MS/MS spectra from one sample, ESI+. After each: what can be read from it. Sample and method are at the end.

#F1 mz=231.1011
115.0542 62 C9H7+ (C5H8O3 lost)
141.0695 101 C11H9+ (C3H6O3 lost)
153.0690 75
154.0744 53
169.0643 78 C12H9O+ (C2H6O2 lost)
170.0718 97
185.0957 999 C13H13O+ (CH2O2 lost)
186.0997 187
Assignment: Ion C14H15O3+, likely [M+H]+ of C14H14O3; structure open. Class: Naphthalenes. Estimated probability 1.00. Elutes at 738 s.

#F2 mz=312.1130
116.0497 73 C8H6N+ (C12H8N2O lost)
140.0493 77 C10H6N+ (C10H8N2O lost)
144.0445 87 C9H6NO+ (C11H8N2 lost)
167.0595 57
293.0953 97 C20H11N3+•
294.1018 324 C20H12N3+ (H2O lost)
295.0867 146 C20H11N2O+ (NH3 lost)
295.1075 105
310.0973 49
312.1134 999 C20H14N3O+ precursor
Assignment: Ion C20H14N3O+, likely [M+H]+ of C20H13N3O; structure open. Estimated probability 0.94. Elutes at 827 s.
Structure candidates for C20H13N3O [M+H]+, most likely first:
6-(1H-indol-3-yl)-2-oxo-4-phenyl-1H-pyridine-3-carbonitrile, N#Cc1c(-c2ccccc2)cc(-c2c[nH]c3ccccc23)[nH]c1=O, p=8%
2-(9H-pyrido[3,4-b]indol-1-yl)quinolin-8-ol, Oc1cccc2ccc(-c3nccc4c3[nH]c3ccccc34)nc12, p=5%
O=c1cc(-c2nccc3c2[nH]c2ccccc23)c2ccccc2[nH]1 (in silico), p=4%
something else, p=83%

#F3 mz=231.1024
115.0542 92 C9H7+ (C5H8O3 lost)
141.0702 121 C11H9+ (C3H6O3 lost)
142.0763 52
152.0627 34
153.0688 78
154.0771 44
169.0643 85 C12H9O+ (C2H6O2 lost)
170.0720 122 C12H10O+•
185.0959 999 C13H13O+ (CH2O2 lost)
186.0993 154
Assignment: Ion C14H15O3+, likely [M+H]+ of C14H14O3; structure open. Class: Naphthalenes. Estimated probability 1.00. Elutes at 743 s.

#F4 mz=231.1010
115.0540 69 C9H7+ (C5H8O3 lost)
141.0698 97 C11H9+ (C3H6O3 lost)
142.0771 44
152.0621 49
153.0689 61
154.0766 34
169.0645 45 C12H9O+ (C2H6O2 lost)
170.0724 101 C12H10O+•
185.0957 999 C13H13O+ (CH2O2 lost)
186.0993 145
Assignment: Ion C14H15O3+, likely [M+H]+ of C14H14O3; structure open. Class: Naphthalenes. Estimated probability 1.00. Elutes at 742 s.

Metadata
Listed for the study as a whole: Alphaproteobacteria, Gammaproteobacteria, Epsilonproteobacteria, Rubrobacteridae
Acquired on: maXis
Preparation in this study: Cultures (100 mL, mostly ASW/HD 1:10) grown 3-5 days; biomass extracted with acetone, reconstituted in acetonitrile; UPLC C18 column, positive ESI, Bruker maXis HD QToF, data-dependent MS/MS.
Run details: method: C18 reversed phase, positive ESI, maXis QToF; material: bacterial cells; extract: acetone extract of biomass
Title: A metabolomics toolbox to assess and compare the metabolic potential of unexplored recalcitrant bacteria
